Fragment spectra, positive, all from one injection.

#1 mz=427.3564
189.1637 100 C14H21+
95.0855 77 C7H11+
175.1480 75 C13H19+
177.1638 70 C13H21+
205.1587 63 C14H21O+
147.1167 61 C11H15+
149.1329 59 C11H17+
119.0855 58 C9H11+
109.1012 53 C8H13+
193.1588 49 C13H21O+
121.1012 48 C9H13+
161.1327 48 C12H17+
133.1011 48 C10H13+
215.1799 47 C16H23+
107.0856 46 C8H11+
81.0699 45 C6H9+
201.1637 44 C15H21+
173.1326 39 C13H17+
Call: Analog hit: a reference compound | CC(=CCCC(C)C1CCC2(C)C3=CCC4C(C)(C)C(=O)CCC4(C)C3CCC12C)C(=O)O | [M+H]+ | delta -27.9949 | -CO. That gives C29H46O2 ([M+H]+). The formula is firmer than the structure. Elutes at 399 s.

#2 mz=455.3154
177.1638 100 C13H21+
415.2817 69
149.1325 50 C11H17+
95.0855 49 C7H11+
121.1011 43 C9H13+
159.1169 39 C12H15+
109.1013 35 C8H13+
107.0855 30 C8H11+
135.1169 30 C10H15+
173.1322 28 C13H17+
133.1012 25 C10H13+
157.1012 24 C12H13+
119.0855 24 C9H11+
145.1012 23 C11H13+
81.0700 22 C6H9+
175.1482 22 C13H19+
189.1636 21 C14H21+
147.1167 21 C11H15+
Call: Composition C29H43O4+; not identified further. (p = 1.00). Elutes at 343 s.

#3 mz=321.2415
321.2415 100 C20H33O3+ precursor
151.1117 77 C10H15O+
179.1432 19 C12H19O+
303.2304 12 C20H31O2+ (loss of H2O)
81.0699 5 C6H9+
265.1793 5 C16H25O3+ (loss of C4H8)
152.1152 5
123.0805 4 C8H11O+
95.0856 4 C7H11+
69.0703 3
199.1475 3
277.9471 3
61.9375 2
Call: Composition C20H33O3+; not identified further. (p = 0.99). Elutes at 381 s.

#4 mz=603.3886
187.1482 100 C14H19+
189.1640 71 C14H21+
207.1744 56 C14H23O+
173.1323 47 C13H17+
191.1788 45 C14H23+
377.3198 43 C28H41+
149.1323 42 C11H17+
243.2109 36 C18H27+
215.1799 36 C16H23+
135.1165 33 C10H15+
175.1480 30 C13H19+
95.0855 28 C7H11+
201.1638 28 C15H21+
215.1433 27 C15H19O+
147.1168 27 C11H15+
159.1170 25 C12H15+
214.0476 25 C9H10O6+•
119.0854 24 C9H11+
Call: Composition C35H55O8+; not identified further. (p = 0.96). Elutes at 338 s.

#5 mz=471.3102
187.1479 100 C14H19+
175.1481 71 C13H19+
173.1329 58 C13H17+
105.0699 31 C8H9+
119.0855 24 C9H11+
145.1012 23 C11H13+
189.1640 23 C14H21+
159.1167 22 C12H15+
233.1535 22 C15H21O2+
147.1169 22 C11H15+
95.0854 19 C7H11+
221.1543 18 C14H21O2+
133.1010 18 C10H13+
161.1321 17 C12H17+
131.0854 15 C10H11+
107.0852 9 C8H11+
201.1639 9 C15H21+
121.1012 9 C9H13+
Call: Composition C29H43O5+; not identified further. (p = 1.00). Elutes at 353 s.

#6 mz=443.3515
95.0856 100 C7H11+
425.3430 94 C29H45O2+ (loss of H2O)
177.1641 91 C13H21+
121.1010 69 C9H13+
149.1326 65 C11H17+
189.1637 62 C14H21+
109.1012 55 C8H13+
147.1170 52 C11H15+
133.1014 50 C10H13+
107.0856 49 C8H11+
135.1168 48 C10H15+
81.0701 42 C6H9+
119.0856 42 C9H11+
175.1475 41 C13H19+
159.1166 39 C12H15+
203.1793 37 C15H23+
161.1323 36 C12H17+
173.1326 35 C13H17+
Call: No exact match. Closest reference: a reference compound, CC(=CCCC(CO)C1CCC2(C)C3=C(CCC12C)C1(C)CCC(=O)C(C)(C)C1CC3)C(=O)O ([M+H]+ 471.3469), shifted by -27.9949 (-CO). That gives C29H46O3 ([M+H]+). Treat the relationship as a lead only. Elutes at 349 s.

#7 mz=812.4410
191.1797 100 C14H23+
205.1953 91 C15H25+
201.1637 78 C15H21+
203.1792 70 C15H23+
439.3566 64 C30H47O2+
109.1010 48 C8H13+
149.1328 48 C11H17+
189.1637 47 C14H21+
95.0855 46 C7H11+
247.1691 43 C16H23O2+
121.1013 35 C9H13+
135.1165 35 C10H15+
440.3605 34
141.0185 26 C6H5O4+
123.1168 26 C9H15+
81.0702 25 C6H9+
215.1802 25 C16H23+
107.0856 23 C8H11+
Call: Likely formula C41H62O15 ([M+NH4]+, ion C41H66NO15+). (p = 0.92). Elutes at 348 s.
Possible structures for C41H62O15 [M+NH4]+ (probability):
0.43 Betavulgaroside IV, CC1(C)CCC2(C(=O)O)CCC3(C)C(=CCC4C5(C)CCC(OC6OC(C(=O)O)C(O)C(OC(OCC(=O)O)C(O)C(=O)O)C6O)C(C)(C)C5CCC43C)C2C1
0.07 CC1C(OC2OC(C(=O)O)C(O)C(O)C2OC2OC(C(=O)O)C(O)C(O)C2O)CCC2(C)C1CCC1(C)C2CC=C2C3CC(C)(C(=O)O)CCC3(C)CCC21C
0.50 not listed

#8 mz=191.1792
191.1793 100 C14H23+ precursor
95.0855 28 C7H11+ (loss of C7H12)
121.1011 27 C9H13+ (loss of C5H10)
135.1166 23 C10H15+ (loss of C4H8)
109.1012 14 C8H13+ (loss of C6H10)
107.0854 13 C8H11+ (loss of C6H12)
128.0192 8
69.0701 7 C5H9+
93.0699 7 C7H9+ (loss of C7H14)
149.1323 5 C11H17+ (loss of C3H6)
83.0857 5 C6H11+
105.9629 4
139.9819 3
167.9769 3
81.0699 3 C6H9+
97.1009 3 C7H13+ (loss of C7H10)
123.1165 2 C9H15+ (loss of C5H8)
116.9660 2
Call: Composition C14H23+; not identified further. (p = 1.00). Elutes at 360 s.

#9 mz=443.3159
149.0959 100 C10H13O+
163.1479 41 C12H19+
175.1478 41 C13H19+
161.1321 33 C12H17+
397.3101 30 C27H41O2+ (loss of CH2O2)
109.1011 25 C8H13+
159.1167 25 C12H15+
379.3000 22 C27H39O+ (loss of CH2O2 + H2O)
179.1432 21 C12H19O+
95.0857 21 C7H11+
119.0856 19 C9H11+
232.9281 19
133.1010 18 C10H13+
147.1166 18 C11H15+
199.1480 18 C15H19+
173.1322 18 C13H17+
187.1481 17 C14H19+
107.0854 17 C8H11+
Call: Likely formula C28H42O4 ([M+H]+, ion C28H43O4+). (p = 0.88). Elutes at 356 s.

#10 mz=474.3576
149.0961 100 C10H13O+
457.3310 96 C29H45O4+ (loss of NH3)
393.3158 56 C28H41O+ (loss of CH7NO3)
411.3256 55 C28H43O2+ (loss of CH5NO2)
177.1636 40 C13H21+
439.3215 35 C29H43O3+ (loss of H2O + NH3)
189.1638 33 C14H21+
95.0855 28 C7H11+
421.3105 27 C29H41O2+ (loss of 2 H2O + NH3)
175.1482 26 C13H19+
173.1329 25 C13H17+
217.1589 24 C15H21O+
193.1590 24 C13H21O+
109.1016 23 C8H13+
187.1481 21 C14H19+
149.1324 21 C11H17+
199.1479 19 C15H19+
121.1010 19 C9H13+
Call: Composition C29H48NO4+; not identified further. (p = 1.00). Elutes at 382 s.

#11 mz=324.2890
62.0604 100 C2H8NO+
81.0700 11 C6H9+
95.0855 10 C7H11+
67.0546 7 C5H7+
324.2893 7 C20H38NO2+ precursor
69.0702 6 C5H9+
109.1012 6 C8H13+
83.0856 5 C6H11+
57.0703 4 C4H9+
121.1012 4
97.1011 4
93.0699 4
71.0858 4
135.1168 3
55.0547 3
247.2419 3
306.2789 3
85.1013 3
Call: Lipid NAE 18:2 (C20H37NO2, [M+H]+); chains and positions are not fixed. (p = 0.97). Elutes at 413 s.

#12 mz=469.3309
191.1795 100 C14H23+
95.0856 86 C7H11+
187.1482 78 C14H19+
203.1797 66 C15H23+
109.1013 63 C8H13+
135.1169 55 C10H15+
173.1326 54 C13H17+
121.1013 54 C9H13+
161.1326 49 C12H17+
119.0856 49 C9H11+
233.1537 49 C15H21O2+
147.1169 48 C11H15+
107.0856 44 C8H11+
149.1326 41 C11H17+
133.1013 38 C10H13+
159.1170 36 C12H15+
469.3333 35 C30H45O4+ precursor
189.1637 34 C14H21+
Call: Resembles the [M+H-H2O]+ spectrum of 3-O-acetyl-11-hydroxy-beta-boswellic acid (CC(=O)OC1CCC2(C)C(CCC3(C)C2C(O)C=C2C4C(C)C(C)CCC4(C)CCC23C)C1(C)C(=O)O, m/z 497.3625); the precursor differs by -C2H4. That gives C30H45O4+. The formula is firmer than the structure. Elutes at 328 s.

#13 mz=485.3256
149.0963 100 C10H13O+
439.3200 57 C29H43O3+ (loss of CH2O2)
175.1478 51 C13H19+
421.3120 38 C29H41O2+ (loss of CH2O2 + H2O)
159.1173 37 C12H15+
109.1013 31 C8H13+
467.3155 31 C30H43O4+ (loss of H2O)
199.1482 30 C15H19+
119.0856 27 C9H11+
55.0549 26 C4H7+
133.1011 15 C10H13+
233.1538 15 C15H21O2+
145.1015 14 C11H13+
135.1168 14 C10H15+
185.1326 12 C14H17+
485.3241 12 C30H45O5+ precursor
187.1483 12 C14H19+
217.1584 12 C15H21O+
Call: Likely formula C30H44O5 ([M+H]+, ion C30H45O5+). Likely class: Prenol lipids. (p = 0.94). Elutes at 341 s.

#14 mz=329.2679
81.0700 100 C6H9+
95.0855 95 C7H11+
279.2312 64 C18H31O2+ (loss of CH6O2)
109.1011 64 C8H13+
67.0546 52 C5H7+
123.1168 36 C9H15+
121.1012 32 C9H13+
261.2210 29
161.1322 25 C12H17+
135.1167 23 C10H15+
147.1165 21 C11H15+
69.0702 20 C5H9+
93.0697 20 C7H9+
107.0854 17 C8H11+
97.1011 16 C7H13+
83.0856 14 C6H11+
133.1012 14 C10H13+
173.1171 14 C9H17O3+
Call: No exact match. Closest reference: FA 18:1;O methyl ester ([M+H-H2O]+ 295.2632), shifted by +34.0055 (+H2O2). Ion formula C19H37O4+. The link is tentative. Elutes at 374 s.

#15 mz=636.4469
203.1796 100 C15H23+
191.1794 67 C14H23+
189.1639 25 C14H21+
187.1483 14
201.1640 13 C15H21+
121.1013 13 C9H13+
109.1012 12 C8H13+
249.1853 12
95.0857 12 C7H11+
133.1012 11 C10H13+
207.1741 11
393.3506 11
163.1485 10 C12H19+
135.1168 9 C10H15+
119.0856 9 C9H11+
175.1481 9 C13H19+
217.1947 8
411.3616 8
Call: [M+NH4]+ of C36H58O8; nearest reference CC1(C)CCC2(C(=O)OC3OC(CO)C(O)C(O)C3O)CCC3(C)C(=CCC4C5(C)CCC(O)C(C)(C)C5CCC43C)C2C1, or a close isomer. Elutes at 351 s.

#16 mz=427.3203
151.0753 100 C9H11O2+
191.1067 31 C12H15O2+
205.1230 23 C13H17O2+
324.3256 13
149.0962 12 C10H13O+
177.0912 11 C11H13O2+
135.1167 10 C10H15+
109.1013 9 C8H13+
339.2216 9
95.0855 6 C7H11+
90.9765 4
152.0784 4
357.2297 4
123.1169 4
232.9274 4
81.0698 3
147.1170 3
177.1635 3
Call: Composition C28H43O3+; not identified further. Likely class: Prenol lipids. (p = 1.00). Elutes at 413 s.
Possible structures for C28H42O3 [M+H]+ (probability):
0.13 13'-Hydroxy-gamma-tocotrienol, CC(=CCCC(C)=CCCC(C)=CCCC1(C)CCc2cc(O)c(C)c(C)c2O1)CO
0.03 CC(=CCCC1(C)CCc2cc(O)c(C)c(C)c2O1)CCC=C(C)CCC(=O)C(C)C (in silico)
0.84 not listed

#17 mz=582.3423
192.0655 100 C10H10NO3+
146.0601 88 C9H8NO+
174.0549 51 C10H8NO2+
355.2635 30 C24H35O2+
193.0691 5
356.2674 4
147.0634 4
175.0588 3
447.3456 3
199.1484 2
147.1168 1
209.1335 1
227.1429 1
107.0857 1
Call: Likely formula C34H47NO7 ([M+H]+, ion C34H48NO7+). (p = 0.96). Elutes at 352 s.
Possible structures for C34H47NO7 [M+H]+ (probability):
0.17 CC(CCC(=O)O)C1CCC2C3C(O)CC4CC(OC(=O)CC5C(=O)Nc6ccccc65)CCC4(C)C3CC(O)C12C (in silico)
0.83 not listed

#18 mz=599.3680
192.0654 100 C10H10NO3+
146.0600 54 C9H8NO+
174.0551 40 C10H8NO2+
355.2632 30 C24H35O2+
140.0681 8
193.0686 6
356.2684 4
101.0601 2
147.0641 1
337.2533 1
468.6808 1
539.7889 1
Call: Likely formula C34H47NO7 ([M+NH4]+, ion C34H51N2O7+). Likely class: Steroids and steroid derivatives. (p = 0.98). Elutes at 352 s.
Possible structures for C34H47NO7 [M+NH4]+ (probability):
0.15 CC(CCC(=O)O)C1CCC2C3C(O)CC4CC(OC(=O)CC5C(=O)Nc6ccccc65)CCC4(C)C3CC(O)C12C (in silico)
0.85 not listed

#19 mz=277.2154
93.0698 100 C7H9+
135.1167 89 C10H15+
121.1011 87 C9H13+
107.0854 77 C8H11+
277.2159 66 C18H29O2+ precursor
79.0543 58 C6H7+
81.0699 34 C6H9+
149.1323 32 C11H17+
95.0855 29 C7H11+
137.0595 25 C8H9O2+
165.0547 25
147.0439 22
67.0545 21 C5H7+
133.1011 18 C10H13+
172.0964 18
69.0702 17 C5H9+
57.0702 17 C4H9+
119.0854 17 C9H11+
Call: Lipid FA 18:3;O (C18H30O3, [M+H-H2O]+), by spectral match. Elutes at 356 s.

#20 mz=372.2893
62.0605 100 C2H8NO+
90.9766 49
93.0700 23 C7H9+
91.0542 22 C7H7+
119.0859 21 C9H11+
131.0854 21 C10H11+
67.0547 20 C5H7+
105.0700 18 C8H9+
79.0544 17 C6H7+
81.0702 16 C6H9+
117.0695 16 C9H9+
95.0856 15 C7H11+
143.0857 14 C11H11+
145.1011 14 C11H13+
107.0853 14 C8H11+
121.1014 12 C9H13+
133.1010 11 C10H13+
147.1168 11 C11H15+
Call: Fragments are those of a N-acylethanolamine. Mass fits NAE 22:6, C24H37NO2, as [M+H]+. Elutes at 415 s.

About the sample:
Sample origin: Mus musculus
MS platform: Q Exactive
Preparation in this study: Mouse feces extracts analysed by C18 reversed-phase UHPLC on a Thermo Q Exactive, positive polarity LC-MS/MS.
Sample metadata: genotype: Fpr1 knockout; medium: normal chow diet; material: feces
Project: SEED - Fpr1
Tags: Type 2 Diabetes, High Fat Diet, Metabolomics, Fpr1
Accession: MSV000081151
